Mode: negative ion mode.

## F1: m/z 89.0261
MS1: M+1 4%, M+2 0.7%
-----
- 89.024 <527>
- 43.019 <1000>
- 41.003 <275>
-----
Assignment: Ion formula C3H5O3-; adduct and structure open. Confidence 0.92. Observed at 390 s. Collision energy 35.
Peak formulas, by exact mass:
  89.024 precursor
  43.019 C2H3O- loss of CH2O2
  41.003 C2HO- loss of CH4O2

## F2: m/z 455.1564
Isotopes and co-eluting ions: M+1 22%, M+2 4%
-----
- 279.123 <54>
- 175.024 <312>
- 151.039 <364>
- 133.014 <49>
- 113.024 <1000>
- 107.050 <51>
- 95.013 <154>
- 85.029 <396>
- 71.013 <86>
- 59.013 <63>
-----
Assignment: Ion C21H27O11-, likely [M-H]- of C21H28O11; structure open. Confidence 0.97. Observed at 392 s. Collision energy 35.
Peak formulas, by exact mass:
  279.123 C15H19O5-
  175.024 C6H7O6-
  151.039 C8H7O3-
  133.014 C4H5O5-
  113.024 C5H5O3-
  107.050 C7H7O-
  95.013 C5H3O2-
  85.029 C4H5O2-
  71.013 C3H3O2-
  59.013 C2H3O2-

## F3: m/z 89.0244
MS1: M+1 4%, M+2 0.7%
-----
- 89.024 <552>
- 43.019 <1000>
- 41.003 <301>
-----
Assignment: Ion formula C3H5O3-; adduct and structure open. Confidence 1.00. Observed at 393 s. Collision energy 35.
Peak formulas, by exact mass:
  89.024 precursor
  43.019 C2H3O- loss of CH2O2
  41.003 C2HO- loss of CH4O2

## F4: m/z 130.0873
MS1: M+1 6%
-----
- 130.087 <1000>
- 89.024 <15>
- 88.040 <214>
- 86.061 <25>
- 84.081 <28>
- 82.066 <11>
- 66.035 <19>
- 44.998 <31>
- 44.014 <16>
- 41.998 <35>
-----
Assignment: Ion formula C6H12NO2-; adduct and structure open. Likely class: Carboxylic acids and derivatives. Confidence 1.00. Observed at 393 s. Collision energy 35.
Peak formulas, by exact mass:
  130.087 precursor
  88.040 C3H6NO2- loss of C3H6
  86.061 C4H8NO- loss of C2H4O
  84.081 C5H10N- loss of CH2O2
  82.066 C5H8N- loss of CH4O2
  66.035 C4H4N- loss of C2H8O2
  44.998 CHO2- loss of C5H11N
  44.014 CH2NO- loss of C5H10O
  41.998 CNO- loss of C5H12O

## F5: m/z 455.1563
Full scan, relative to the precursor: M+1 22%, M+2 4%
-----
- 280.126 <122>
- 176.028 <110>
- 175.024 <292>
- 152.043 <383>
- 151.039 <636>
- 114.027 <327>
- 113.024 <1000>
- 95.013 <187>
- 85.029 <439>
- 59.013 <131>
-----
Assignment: Ion C21H27O11-, likely [M-H]- of C21H28O11; structure open. Confidence 0.97. Observed at 394 s. Collision energy 35.
Peak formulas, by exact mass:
  175.024 C6H7O6-
  151.039 C8H7O3-
  113.024 C5H5O3-
  95.013 C5H3O2-
  85.029 C4H5O2-
  59.013 C2H3O2-

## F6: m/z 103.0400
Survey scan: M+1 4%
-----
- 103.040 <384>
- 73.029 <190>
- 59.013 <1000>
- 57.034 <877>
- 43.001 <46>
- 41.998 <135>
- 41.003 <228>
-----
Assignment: Ion formula C4H7O3-; adduct and structure open. Confidence 1.00. Observed at 394 s. Collision energy 35.
Peak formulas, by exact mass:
  103.040 precursor
  73.029 C3H5O2- loss of CH2O
  59.013 C2H3O2- loss of C2H4O
  57.034 C3H5O- loss of CH2O2
  41.003 C2HO- loss of C2H6O2

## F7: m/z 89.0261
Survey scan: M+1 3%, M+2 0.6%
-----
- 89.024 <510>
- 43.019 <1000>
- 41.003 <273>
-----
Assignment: Ion formula C3H5O3-; adduct and structure open. Confidence 0.92. Observed at 395 s. Collision energy 35.
Peak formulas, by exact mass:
  89.024 precursor
  43.019 C2H3O- loss of CH2O2
  41.003 C2HO- loss of CH4O2

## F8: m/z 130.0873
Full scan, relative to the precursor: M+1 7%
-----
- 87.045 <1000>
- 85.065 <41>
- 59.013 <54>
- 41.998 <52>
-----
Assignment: Ion formula C6H12NO2-; adduct and structure open. Confidence 1.00. Observed at 395 s. Collision energy 35.
Peak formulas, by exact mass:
  87.045 C4H7O2- loss of C2H5N
  85.065 C5H9O- loss of CH3NO
  59.013 C2H3O2- loss of C4H9N
  41.998 CNO- loss of C5H12O

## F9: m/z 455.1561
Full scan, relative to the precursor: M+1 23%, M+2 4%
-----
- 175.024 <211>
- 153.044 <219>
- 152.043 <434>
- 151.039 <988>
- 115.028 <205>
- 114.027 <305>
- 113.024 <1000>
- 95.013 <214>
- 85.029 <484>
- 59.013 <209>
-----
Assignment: Ion C21H27O11-, likely [M-H]- of C21H28O11; structure open. Confidence 0.95. Observed at 395 s. Collision energy 35.
Peak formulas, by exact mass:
  175.024 C6H7O6-
  151.039 C8H7O3-
  113.024 C5H5O3-
  95.013 C5H3O2-
  85.029 C4H5O2-
  59.013 C2H3O2-

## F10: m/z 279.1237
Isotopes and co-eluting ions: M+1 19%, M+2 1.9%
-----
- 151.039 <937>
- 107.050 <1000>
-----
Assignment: Ion C15H19O5-, likely [M-H]- of C15H20O5; structure open. Likely class: Benzene and substituted derivatives. Confidence 0.91. Observed at 396 s. Collision energy 35.
Peak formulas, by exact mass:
  151.039 C8H7O3-
  107.050 C7H7O-
Ranked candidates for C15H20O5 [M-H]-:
  Cc1ccc(C(=O)O)c(OCCCC(C)(C)C(=O)O)c1 (in silico): 0.07
  3-(4-carboxy-4-methylpentoxy)-4-methylbenzoic acid, Cc1ccc(C(=O)O)cc1OCCCC(C)(C)C(=O)O: 0.04
  something else: 0.89

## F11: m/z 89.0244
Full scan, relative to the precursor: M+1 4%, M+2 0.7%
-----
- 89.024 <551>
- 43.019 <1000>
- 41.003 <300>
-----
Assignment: Ion formula C3H5O3-; adduct and structure open. Confidence 1.00. Observed at 397 s. Collision energy 35.
Peak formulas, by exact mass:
  89.024 precursor
  43.019 C2H3O- loss of CH2O2
  41.003 C2HO- loss of CH4O2

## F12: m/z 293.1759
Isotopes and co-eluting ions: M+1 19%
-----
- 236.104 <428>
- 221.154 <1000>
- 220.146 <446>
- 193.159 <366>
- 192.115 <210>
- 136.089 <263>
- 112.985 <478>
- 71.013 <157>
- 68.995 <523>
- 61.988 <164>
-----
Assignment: Ion formula C17H25O4-; adduct and structure open. Confidence 1.00. Observed at 398 s. Collision energy 35.
Peak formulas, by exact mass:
  236.104 C13H16O4-•
  221.154 C14H21O2- loss of C3H4O2
  220.146 C14H20O2-•
  193.159 C13H21O-
  192.115 C12H16O2-•
  136.089 C9H12O-•
  71.013 C3H3O2-

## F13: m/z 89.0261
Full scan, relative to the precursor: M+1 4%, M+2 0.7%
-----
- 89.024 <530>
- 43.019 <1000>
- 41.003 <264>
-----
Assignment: Ion formula C3H5O3-; adduct and structure open. Confidence 0.92. Observed at 399 s. Collision energy 35.
Peak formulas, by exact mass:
  89.024 precursor
  43.019 C2H3O- loss of CH2O2
  41.003 C2HO- loss of CH4O2

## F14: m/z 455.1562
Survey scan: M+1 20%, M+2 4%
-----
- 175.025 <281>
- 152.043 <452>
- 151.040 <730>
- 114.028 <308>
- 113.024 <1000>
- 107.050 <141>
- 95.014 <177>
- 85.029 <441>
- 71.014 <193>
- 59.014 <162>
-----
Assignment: Ion C21H27O11-, likely [M-H]- of C21H28O11; structure open. Confidence 0.97. Observed at 401 s. Collision energy 35.
Peak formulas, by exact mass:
  175.025 C6H7O6-
  151.040 C8H7O3-
  113.024 C5H5O3-
  107.050 C7H7O-
  95.014 C5H3O2-
  85.029 C4H5O2-
  71.014 C3H3O2-
  59.014 C2H3O2-

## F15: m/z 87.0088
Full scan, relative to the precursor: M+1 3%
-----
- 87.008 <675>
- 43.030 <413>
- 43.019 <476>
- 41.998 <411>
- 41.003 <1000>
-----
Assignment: Ion formula C3H3O3-; adduct and structure open. Confidence 1.00. Observed at 401 s. Collision energy 35.
Peak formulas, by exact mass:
  87.008 precursor
  43.019 C2H3O- loss of CO2
  41.003 C2HO- loss of CH2O2

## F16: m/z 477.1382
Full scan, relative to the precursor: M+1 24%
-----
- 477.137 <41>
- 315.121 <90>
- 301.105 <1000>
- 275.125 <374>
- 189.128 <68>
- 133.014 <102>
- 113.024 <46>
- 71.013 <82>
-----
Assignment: Ion C21H26NaO11-, likely [M+Na-2H]- of C21H28O11; structure open. This ion alone may not settle the call. Confidence 0.91. Observed at 401 s. Collision energy 35.
Peak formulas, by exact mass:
  477.137 precursor
  315.121 C16H20NaO5-
  301.105 C15H18NaO5-
  275.125 C14H20NaO4-
  189.128 C13H17O-
  133.014 C4H5O5-
  113.024 C5H5O3-
  71.013 C3H3O2-

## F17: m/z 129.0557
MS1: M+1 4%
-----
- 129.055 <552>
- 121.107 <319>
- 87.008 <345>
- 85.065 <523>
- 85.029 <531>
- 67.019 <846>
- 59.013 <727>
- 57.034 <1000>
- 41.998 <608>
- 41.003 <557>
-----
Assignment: Ion formula C6H9O3-; adduct and structure open. Confidence 1.00. Observed at 402 s. Collision energy 35.
Peak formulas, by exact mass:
  129.055 precursor
  87.008 C3H3O3- loss of C3H6
  85.065 C5H9O- loss of CO2
  85.029 C4H5O2- loss of C2H4O
  67.019 C4H3O- loss of C2H6O2
  59.013 C2H3O2- loss of C4H6O
  57.034 C3H5O- loss of C3H4O2
  41.003 C2HO- loss of C4H8O2

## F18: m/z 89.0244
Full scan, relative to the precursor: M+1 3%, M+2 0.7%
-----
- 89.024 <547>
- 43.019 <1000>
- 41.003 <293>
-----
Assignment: Ion formula C3H5O3-; adduct and structure open. Confidence 1.00. Observed at 402 s. Collision energy 35.
Peak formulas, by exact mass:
  89.024 precursor
  43.019 C2H3O- loss of CH2O2
  41.003 C2HO- loss of CH4O2

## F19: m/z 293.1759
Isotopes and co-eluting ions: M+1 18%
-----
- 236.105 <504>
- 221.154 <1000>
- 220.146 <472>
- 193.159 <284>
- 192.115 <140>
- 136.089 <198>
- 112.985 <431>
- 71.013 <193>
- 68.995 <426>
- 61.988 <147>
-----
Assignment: Ion formula C17H25O4-; adduct and structure open. Confidence 1.00. Observed at 403 s. Collision energy 35.
Peak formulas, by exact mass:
  236.105 C13H16O4-•
  221.154 C14H21O2- loss of C3H4O2
  220.146 C14H20O2-•
  193.159 C13H21O-
  192.115 C12H16O2-•
  136.089 C9H12O-•
  71.013 C3H3O2-

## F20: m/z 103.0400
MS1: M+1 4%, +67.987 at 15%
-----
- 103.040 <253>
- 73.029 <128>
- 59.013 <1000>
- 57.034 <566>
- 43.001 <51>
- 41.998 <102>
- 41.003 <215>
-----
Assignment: Ion formula C4H7O3-; adduct and structure open. Confidence 1.00. Observed at 403 s. Collision energy 35.
Peak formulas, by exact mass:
  103.040 precursor
  73.029 C3H5O2- loss of CH2O
  59.013 C2H3O2- loss of C2H4O
  57.034 C3H5O- loss of CH2O2
  41.003 C2HO- loss of C2H6O2

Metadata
Species: Homo sapiens
Mass spectrometer: Thermo Orbitrap Fusion Lumos Tribrid
Run details: material: bone marrow serum; clinical group: leukemia, long-term responder to CD19 CAR T therapy; method: HILIC negative; treatment: CD19 CAR T cell therapy; time: day 28 after CAR T infusion; outcome: Long-term responders
Study: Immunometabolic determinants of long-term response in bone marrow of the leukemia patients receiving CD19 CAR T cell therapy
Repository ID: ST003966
